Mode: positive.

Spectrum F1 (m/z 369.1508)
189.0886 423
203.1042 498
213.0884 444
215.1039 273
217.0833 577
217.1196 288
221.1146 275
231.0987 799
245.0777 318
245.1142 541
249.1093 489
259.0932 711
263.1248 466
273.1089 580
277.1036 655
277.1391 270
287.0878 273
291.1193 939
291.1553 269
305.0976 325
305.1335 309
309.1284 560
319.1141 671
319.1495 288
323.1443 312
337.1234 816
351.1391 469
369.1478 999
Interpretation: Unknown. Retention 5.7 min.

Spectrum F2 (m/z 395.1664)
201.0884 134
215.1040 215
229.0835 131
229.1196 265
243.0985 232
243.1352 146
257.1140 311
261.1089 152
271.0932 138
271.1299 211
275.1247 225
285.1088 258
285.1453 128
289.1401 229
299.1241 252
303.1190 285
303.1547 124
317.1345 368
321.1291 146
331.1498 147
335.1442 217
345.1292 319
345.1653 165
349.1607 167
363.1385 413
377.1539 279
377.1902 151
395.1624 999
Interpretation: Not annotated. Retention 6.1 min.

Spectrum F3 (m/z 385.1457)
201.0884 521 C13H13O2+ (loss of C5H12O7)
203.1044 417 C13H15O2+ (loss of C5H10O7)
205.0835 520 C12H13O3+ (loss of C6H12O6)
215.0675 486
215.1040 533 C14H15O2+ (loss of C4H10O7)
219.0990 648 C13H15O3+ (loss of C5H10O6)
229.0836 444
229.1194 532 C15H17O2+ (loss of C3H8O7)
233.0785 605 C13H13O4+ (loss of C5H12O5)
233.1147 487 C14H17O3+ (loss of C4H8O6)
247.0936 999 C14H15O4+ (loss of C4H10O5)
247.1300 504 C15H19O3+ (loss of C3H6O6)
261.1091 660 C15H17O4+ (loss of C3H8O5)
265.1038 676 C14H17O5+ (loss of C4H8O4)
275.0881 734 C15H15O5+ (loss of C3H10O4)
275.1245 681 C16H19O4+ (loss of C2H6O5)
279.1196 591 C15H19O5+ (loss of C3H6O4)
289.1042 519 C16H17O5+ (loss of C2H8O4)
289.1403 548 C17H21O4+ (loss of CH4O5)
293.0985 814 C15H17O6+ (loss of C3H8O3)
307.1136 918 C16H19O6+ (loss of C2H6O3)
307.1505 582 C17H23O5+ (loss of CH2O4)
317.1346 420
321.0935 465 C16H17O7+ (loss of C2H8O2)
325.1232 605
335.1082 614 C17H19O7+ (loss of CH6O2)
335.1446 647
353.1171 614
Interpretation: Likely formula C18H24O9 ([M+H]+, ion C18H25O9+). Retention 5.8 min.

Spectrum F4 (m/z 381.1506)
201.0886 157 C13H13O2+ (loss of C6H12O6)
215.1040 182 C14H15O2+ (loss of C5H10O6)
229.0834 152 C14H13O3+ (loss of C5H12O5)
229.1196 175 C15H17O2+ (loss of C4H8O6)
243.0986 253 C15H15O3+ (loss of C4H10O5)
243.1352 168 C16H19O2+ (loss of C3H6O6)
257.1142 176 C16H17O3+ (loss of C3H8O5)
261.1091 212 C15H17O4+ (loss of C4H8O4)
271.0935 205 C16H15O4+ (loss of C3H10O4)
271.1296 148 C17H19O3+ (loss of C2H6O5)
275.1246 233 C16H19O4+ (loss of C3H6O4)
285.1087 152 C17H17O4+ (loss of C2H8O4)
285.1451 135 C18H21O3+ (loss of CH4O5)
289.1035 249 C16H17O5+ (loss of C3H8O3)
289.1398 151 C17H21O4+ (loss of C2H4O4)
303.1190 312 C17H19O5+ (loss of C2H6O3)
303.1557 182 C18H23O4+ (loss of CH2O4)
321.1284 196
321.1644 119
331.1140 187 C18H19O6+ (loss of CH6O2)
331.1501 165
335.1449 117 C18H23O6+ (loss of CH2O2)
345.1657 126
349.1232 295 C18H21O7+ (loss of CH4O)
349.1600 140
363.1388 185 C19H23O7+ (loss of H2O)
363.1765 157
381.1486 999 C19H25O8+ (precursor)
Interpretation: Composition C19H25O8+; not identified further. Retention 5.9 min.

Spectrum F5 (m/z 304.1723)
121.0634 78 C8H9O+ (loss of C6H17NO5)
149.0943 86 C10H13O+ (loss of C4H13NO5)
163.0734 242 C10H11O2+ (loss of C4H15NO4)
177.0889 358 C11H13O2+ (loss of C3H13NO4)
181.0837 143
193.0835 50 C11H13O3+ (loss of C3H13NO3)
195.0992 274 C11H15O3+ (loss of C3H11NO3)
205.0834 170 C12H13O3+ (loss of C2H13NO3)
209.1146 82 C12H17O3+ (loss of C2H9NO3)
219.0989 46 C13H15O3+ (loss of CH11NO3)
223.0938 167 C12H15O4+ (loss of C2H11NO2)
227.1250 73 C12H19O4+ (loss of C2H7NO2)
237.1092 999 C13H17O4+ (loss of CH9NO2)
255.1195 64 C13H19O5+ (loss of CH7NO)
269.1351 98 C14H21O5+ (loss of H2O + NH3)
Interpretation: Likely formula C14H22O6 ([M+NH4]+, ion C14H26NO6+). Retention 5.7 min.

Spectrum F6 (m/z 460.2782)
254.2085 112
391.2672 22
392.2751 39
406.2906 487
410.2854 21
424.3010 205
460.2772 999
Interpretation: Unassigned. Retention 5.9 min.

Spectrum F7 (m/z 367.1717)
173.0941 289 C12H13O+ (loss of C7H14O6)
187.1095 274 C13H15O+ (loss of C6H12O6)
201.0887 327 C13H13O2+ (loss of C6H14O5)
215.1040 367 C14H15O2+ (loss of C5H12O5)
219.0990 273 C13H15O3+ (loss of C6H12O4)
229.0833 340
229.1194 462 C15H17O2+ (loss of C4H10O5)
233.1145 298 C14H17O3+ (loss of C5H10O4)
243.0988 291
243.1349 278 C16H19O2+ (loss of C3H8O5)
247.0934 338 C14H15O4+ (loss of C5H12O3)
247.1299 323 C15H19O3+ (loss of C4H8O4)
257.0777 283
257.1141 394 C16H17O3+ (loss of C3H10O4)
261.1090 378 C15H17O4+ (loss of C4H10O3)
261.1451 304 C16H21O3+ (loss of C3H6O4)
271.1296 415 C17H19O3+ (loss of C2H8O4)
275.0879 381
275.1241 407 C16H19O4+ (loss of C3H8O3)
289.1036 484 C16H17O5+ (loss of C3H10O2)
289.1400 659 C17H21O4+ (loss of C2H6O3)
307.1136 459 C16H19O6+ (loss of C3H8O)
307.1499 355 C17H23O5+ (loss of C2H4O2)
317.1344 504 C18H21O5+ (loss of CH6O2)
335.1077 423
335.1439 407 C18H23O6+ (loss of CH4O)
349.1600 433 C19H25O6+ (loss of H2O)
367.1694 999 C19H27O7+ (precursor)
Interpretation: Composition C19H27O7+; not identified further. Retention 5.9 min.

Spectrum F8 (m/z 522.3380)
416.3111 39 C26H42NO3+ (loss of C3H6O4)
430.1464 6
434.3216 102 C26H44NO4+ (loss of C3H4O3)
444.1641 6
472.1580 6
486.3162 26 C29H44NO5+ (loss of 2 H2O)
490.1669 12
490.2006 8
504.1855 7
504.2251 6
504.3265 143 C29H46NO6+ (loss of H2O)
522.3367 999 C29H48NO7+ (precursor)
Interpretation: Formula C29H47NO7 ([M+H]+), rings plus double bonds: 7. No structure assigned. Retention 5.8 min.

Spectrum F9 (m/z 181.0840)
121.0634 198 C8H9O+ (loss of C2H4O2)
121.0998 411
123.0790 62 C8H11O+ (loss of C2H2O2)
125.0583 163 C7H9O2+ (loss of C3H4O)
135.0789 632 C9H11O+ (loss of CH2O2)
135.1152 123
139.0737 189 C8H11O2+ (loss of C2H2O)
139.1102 49
139.9862 186
143.0685 45 C7H11O3+ (loss of C3H2)
145.0995 53
149.0580 67 C9H9O2+ (loss of CH4O)
153.0892 999 C9H13O2+ (loss of CO)
163.0735 91 C10H11O2+ (loss of H2O)
163.1098 127
164.0686 40
181.0838 598 C10H13O3+ (precursor)
Interpretation: Composition C10H13O3+; not identified further. Retention 6.0 min.

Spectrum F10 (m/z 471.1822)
231.0986 350 C14H15O3+
273.1091 441 C16H17O4+ (loss of C6H14O7)
283.0930 356
283.1300 371
287.1243 464 C17H19O4+ (loss of C5H12O7)
301.1035 572
301.1395 384 C18H21O4+ (loss of C4H10O7)
315.1190 550
319.1138 435 C17H19O6+ (loss of C5H12O5)
329.0985 564
329.1339 438 C19H21O5+ (loss of C3H10O6)
333.1287 534 C18H21O6+ (loss of C4H10O5)
343.1142 636 C19H19O6+ (loss of C3H12O5)
343.1503 407 C20H23O5+ (loss of C2H8O6)
347.1081 522
361.1235 861 C19H21O7+ (loss of C3H10O4)
361.1603 372 C20H25O6+ (loss of C2H6O5)
365.1168 340
375.1387 678 C20H23O7+ (loss of C2H8O4)
379.1328 610
389.1188 527 C20H21O8+ (loss of C2H10O3)
393.1498 775 C20H25O8+ (loss of C2H6O3)
403.1345 442 C21H23O8+ (loss of CH8O3)
403.1688 345
407.1291 464 C20H23O9+ (loss of C2H8O2)
411.1593 347 C20H27O9+ (loss of C2H4O2)
421.1453 999 C21H25O9+ (loss of CH6O2)
439.1559 476 C21H27O10+ (loss of CH4O)
Interpretation: Composition C22H31O11+; not identified further. Another ion of the same compound would help confirm this. Retention 5.8 min.

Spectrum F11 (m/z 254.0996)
134.0585 43 C8H8NO+ (loss of C4H8O4)
148.0374 50 C8H6NO2+ (loss of C4H10O3)
162.0530 408 C9H8NO2+ (loss of C3H8O3)
180.0633 364 C9H10NO3+ (loss of C3H6O2)
190.0475 91 C10H8NO3+ (loss of C2H8O2)
194.0787 240 C10H12NO3+ (loss of C2H4O2)
208.0579 576 C10H10NO4+ (loss of C2H6O)
222.0733 999 C11H12NO4+ (loss of CH4O)
Interpretation: Composition C12H16NO5+; not identified further. Retention 5.7 min.
Possible structures for C12H15NO5 [M+H]+ (probability): COC(=O)CCc1c(C=O)[nH]c(C(=O)OC)c1C (8%); methyl 2-cyano-5-(2-methoxy-5-oxofuran-2-yl)pentanoate, COC(=O)C(C#N)CCCC1(OC)C=CC(=O)O1 (5%); none of these (87%)

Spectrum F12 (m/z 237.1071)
121.0634 35 C8H9O+ (loss of C3H9NaO3)
121.0999 25 C9H13+ (loss of C2H5NaO4)
123.0789 112 C8H11O+ (loss of C3H7NaO3)
131.0840 70 C10H11+ (loss of CH7NaO4)
133.0996 26 C10H13+ (loss of CH5NaO4)
135.0788 65 C9H11O+ (loss of C2H7NaO3)
145.0630 25 C10H9O+ (loss of CH9NaO3)
145.0995 28 C11H13+ (loss of H5NaO4)
149.0579 41 C9H9O2+ (loss of C2H9NaO2)
149.0943 85 C10H13O+ (loss of CH5NaO3)
159.0785 67 C11H11O+ (loss of H7NaO3)
159.1149 36
161.0940 21 C11H13O+ (loss of H5NaO3)
163.0733 64 C10H11O2+ (loss of CH7NaO2)
163.1097 42 C11H15O+ (loss of H3NaO3)
177.0526 35
177.0888 366 C11H13O2+ (loss of H5NaO2)
177.1250 24
179.1044 30 C11H15O2+ (loss of H3NaO2)
187.0729 32
191.1040 44
194.0939 94
205.0473 39
205.0834 224
219.0626 24
219.0989 33
219.1352 36
237.1071 999 C11H18NaO4+ (precursor)
Interpretation: Likely formula C11H18O4 ([M+Na]+, ion C11H18NaO4+). Another ion of the same compound would help confirm this. Retention 5.6 min.

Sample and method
Listed for the study as a whole: Synechococcus, environmental samples
Mass spectrometer: Orbitrap Fusion
Preparation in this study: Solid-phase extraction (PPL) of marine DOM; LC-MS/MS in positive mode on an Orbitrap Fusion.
Method: positive mode MS2, Orbitrap Fusion
Material: algal extract diluted in marine DOM
Dataset: DOM Interlab-LCMS 2021 - lab20
